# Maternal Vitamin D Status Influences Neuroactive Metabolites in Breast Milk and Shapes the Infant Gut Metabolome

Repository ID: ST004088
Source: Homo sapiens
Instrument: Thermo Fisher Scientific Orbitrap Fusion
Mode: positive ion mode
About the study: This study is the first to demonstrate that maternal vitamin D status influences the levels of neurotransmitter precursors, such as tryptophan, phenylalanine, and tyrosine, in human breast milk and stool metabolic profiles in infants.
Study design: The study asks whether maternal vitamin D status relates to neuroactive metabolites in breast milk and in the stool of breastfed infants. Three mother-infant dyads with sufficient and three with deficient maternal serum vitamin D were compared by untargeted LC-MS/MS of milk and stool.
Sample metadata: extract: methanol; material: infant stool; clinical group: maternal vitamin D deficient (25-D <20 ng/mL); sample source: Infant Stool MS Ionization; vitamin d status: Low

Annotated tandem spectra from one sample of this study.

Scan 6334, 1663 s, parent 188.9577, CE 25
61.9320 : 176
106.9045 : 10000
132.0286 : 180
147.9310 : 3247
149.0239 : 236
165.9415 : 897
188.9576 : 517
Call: Unknown.

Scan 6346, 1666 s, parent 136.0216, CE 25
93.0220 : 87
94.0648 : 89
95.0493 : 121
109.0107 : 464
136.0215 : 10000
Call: The ion is C7H6NS+.

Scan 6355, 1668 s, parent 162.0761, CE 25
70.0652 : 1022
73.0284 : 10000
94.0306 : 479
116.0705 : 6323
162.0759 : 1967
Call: The ion is C6H12NO4+.

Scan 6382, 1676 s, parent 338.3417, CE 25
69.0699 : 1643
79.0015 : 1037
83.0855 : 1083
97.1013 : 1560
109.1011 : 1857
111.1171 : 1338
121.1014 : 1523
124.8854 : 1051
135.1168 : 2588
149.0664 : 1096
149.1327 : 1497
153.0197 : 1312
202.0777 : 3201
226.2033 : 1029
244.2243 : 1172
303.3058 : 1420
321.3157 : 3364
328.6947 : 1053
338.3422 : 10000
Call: Assigned ions: 321.3157 C22H41O+, 135.1168 C10H15+. The ion is C22H44NO+.

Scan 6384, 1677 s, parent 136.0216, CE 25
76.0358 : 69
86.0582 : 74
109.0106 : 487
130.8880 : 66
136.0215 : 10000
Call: The ion is C7H6NS+.

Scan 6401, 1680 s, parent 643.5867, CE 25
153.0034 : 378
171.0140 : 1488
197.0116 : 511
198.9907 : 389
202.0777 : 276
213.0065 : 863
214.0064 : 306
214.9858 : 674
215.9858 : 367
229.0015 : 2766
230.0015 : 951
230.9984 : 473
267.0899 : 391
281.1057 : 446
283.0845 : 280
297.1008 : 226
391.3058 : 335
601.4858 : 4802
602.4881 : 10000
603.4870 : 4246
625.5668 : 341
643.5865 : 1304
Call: No annotation.

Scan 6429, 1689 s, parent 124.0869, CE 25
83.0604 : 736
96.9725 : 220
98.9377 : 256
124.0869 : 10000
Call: The ion is C6H10N3+.

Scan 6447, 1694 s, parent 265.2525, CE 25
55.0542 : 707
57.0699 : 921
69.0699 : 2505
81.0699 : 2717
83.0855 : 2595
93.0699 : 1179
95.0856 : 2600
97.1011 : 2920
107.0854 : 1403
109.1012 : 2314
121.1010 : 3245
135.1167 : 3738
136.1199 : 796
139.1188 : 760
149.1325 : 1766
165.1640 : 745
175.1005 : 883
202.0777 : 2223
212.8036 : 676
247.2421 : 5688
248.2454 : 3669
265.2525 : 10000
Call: The ion is C18H33O+. Likely class: Fatty Acyls.

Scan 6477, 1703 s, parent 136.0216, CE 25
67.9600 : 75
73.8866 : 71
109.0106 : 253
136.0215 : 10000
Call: The ion is C7H6NS+.

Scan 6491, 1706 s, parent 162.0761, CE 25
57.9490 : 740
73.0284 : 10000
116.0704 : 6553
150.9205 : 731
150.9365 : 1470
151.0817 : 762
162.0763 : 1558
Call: Peaks explained: 116.0704 C5H10NO2+, 73.0284 C3H5O2+. The ion is C6H12NO4+.

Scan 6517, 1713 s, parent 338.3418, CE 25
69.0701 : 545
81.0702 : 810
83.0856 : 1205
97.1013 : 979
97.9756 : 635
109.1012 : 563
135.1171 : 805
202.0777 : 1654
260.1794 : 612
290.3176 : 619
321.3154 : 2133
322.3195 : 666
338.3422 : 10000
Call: The ion is C22H44NO+.

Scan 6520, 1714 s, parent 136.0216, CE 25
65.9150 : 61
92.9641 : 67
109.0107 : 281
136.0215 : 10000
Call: The ion is C7H6NS+.

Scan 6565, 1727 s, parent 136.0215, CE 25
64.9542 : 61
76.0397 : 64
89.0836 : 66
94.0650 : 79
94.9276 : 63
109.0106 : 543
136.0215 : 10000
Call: The ion is C7H6NS+.

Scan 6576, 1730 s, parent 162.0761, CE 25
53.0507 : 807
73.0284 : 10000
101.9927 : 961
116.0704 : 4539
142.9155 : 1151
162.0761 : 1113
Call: The ion is C6H12NO4+.

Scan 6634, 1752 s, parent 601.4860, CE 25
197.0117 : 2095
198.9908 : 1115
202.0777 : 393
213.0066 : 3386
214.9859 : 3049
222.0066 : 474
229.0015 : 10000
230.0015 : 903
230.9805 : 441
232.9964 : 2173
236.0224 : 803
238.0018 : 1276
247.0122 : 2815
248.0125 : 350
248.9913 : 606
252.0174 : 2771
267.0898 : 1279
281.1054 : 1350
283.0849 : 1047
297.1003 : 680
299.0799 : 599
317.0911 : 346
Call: No confident match or formula.

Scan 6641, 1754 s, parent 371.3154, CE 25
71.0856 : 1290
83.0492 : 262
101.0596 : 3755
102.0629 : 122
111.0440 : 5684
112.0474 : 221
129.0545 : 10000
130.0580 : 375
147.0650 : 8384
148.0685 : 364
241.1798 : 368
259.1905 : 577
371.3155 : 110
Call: Peaks explained: 147.0650 C6H11O4+, 129.0545 C6H9O3+, 111.0440 C6H7O2+, 101.0596 C5H9O2+. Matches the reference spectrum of Di(2-ethylhexyl) adipate. Formula C22H42O4, ion [M+H]+, structure CCCCC(CC)COC(=O)CCCCC(=O)OCC(CC)CCCC.

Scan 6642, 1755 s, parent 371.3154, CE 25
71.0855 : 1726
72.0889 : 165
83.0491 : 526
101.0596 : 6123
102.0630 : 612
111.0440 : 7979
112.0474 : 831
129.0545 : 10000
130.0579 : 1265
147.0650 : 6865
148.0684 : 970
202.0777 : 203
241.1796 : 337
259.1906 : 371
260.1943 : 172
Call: Fragments: 147.0650 C6H11O4+, 129.0545 C6H9O3+, 111.0440 C6H7O2+, 101.0596 C5H9O2+. Neutral formula C22H42O4 ([M+H]+); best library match Di(2-ethylhexyl) adipate, SMILES CCCCC(CC)COC(=O)CCCCC(=O)OCC(CC)CCCC.

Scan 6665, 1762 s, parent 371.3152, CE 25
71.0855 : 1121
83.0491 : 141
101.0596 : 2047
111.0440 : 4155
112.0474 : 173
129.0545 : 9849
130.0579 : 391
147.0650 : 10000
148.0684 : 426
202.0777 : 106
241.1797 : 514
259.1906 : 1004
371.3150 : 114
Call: Assigned ions: 147.0650 C6H11O4+, 129.0545 C6H9O3+, 111.0440 C6H7O2+, 101.0596 C5H9O2+. [M+H]+ of Di(2-ethylhexyl) adipate (C22H42O4); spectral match. CCCCC(CC)COC(=O)CCCCC(=O)OCC(CC)CCCC

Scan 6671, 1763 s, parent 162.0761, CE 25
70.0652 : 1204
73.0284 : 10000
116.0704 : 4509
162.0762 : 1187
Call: The ion is C6H12NO4+.

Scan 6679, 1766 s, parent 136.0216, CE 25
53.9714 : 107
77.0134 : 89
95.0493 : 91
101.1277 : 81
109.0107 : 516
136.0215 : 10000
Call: The ion is C7H6NS+.

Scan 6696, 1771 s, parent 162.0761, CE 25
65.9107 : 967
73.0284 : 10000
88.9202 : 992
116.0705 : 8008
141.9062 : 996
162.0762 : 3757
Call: The ion is C6H12NO4+.

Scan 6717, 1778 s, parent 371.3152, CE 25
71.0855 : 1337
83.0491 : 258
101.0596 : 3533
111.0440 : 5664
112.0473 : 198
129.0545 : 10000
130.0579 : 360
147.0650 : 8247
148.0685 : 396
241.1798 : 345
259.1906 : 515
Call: Main product ions: 147.0650 C6H11O4+, 129.0545 C6H9O3+. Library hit: Di(2-ethylhexyl) adipate; C22H42O4; [M+H]+; CCCCC(CC)COC(=O)CCCCC(=O)OCC(CC)CCCC.

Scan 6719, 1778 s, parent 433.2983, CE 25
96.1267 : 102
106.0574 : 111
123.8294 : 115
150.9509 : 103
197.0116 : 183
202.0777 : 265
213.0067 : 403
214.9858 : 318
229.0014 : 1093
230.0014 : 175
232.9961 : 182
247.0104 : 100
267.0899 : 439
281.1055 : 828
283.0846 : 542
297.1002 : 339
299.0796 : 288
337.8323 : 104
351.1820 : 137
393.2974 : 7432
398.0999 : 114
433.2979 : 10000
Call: No confident match or formula.

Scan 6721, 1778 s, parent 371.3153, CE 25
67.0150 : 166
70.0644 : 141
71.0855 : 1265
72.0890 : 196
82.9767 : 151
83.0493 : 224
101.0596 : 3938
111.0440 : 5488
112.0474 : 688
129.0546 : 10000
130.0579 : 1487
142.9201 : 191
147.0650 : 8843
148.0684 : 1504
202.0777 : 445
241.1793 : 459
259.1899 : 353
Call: Main product ions: 147.0650 C6H11O4+, 129.0546 C6H9O3+, 111.0440 C6H7O2+. Tentative: Di(2-ethylhexyl) adipate (C22H42O4, [M+H]+), CCCCC(CC)COC(=O)CCCCC(=O)OCC(CC)CCCC, or a close isomer.

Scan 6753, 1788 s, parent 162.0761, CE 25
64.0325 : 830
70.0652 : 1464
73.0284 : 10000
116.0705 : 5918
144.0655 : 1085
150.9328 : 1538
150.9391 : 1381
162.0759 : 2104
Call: Main product ions: 116.0705 C5H10NO2+, 73.0284 C3H5O2+. The ion is C6H12NO4+.
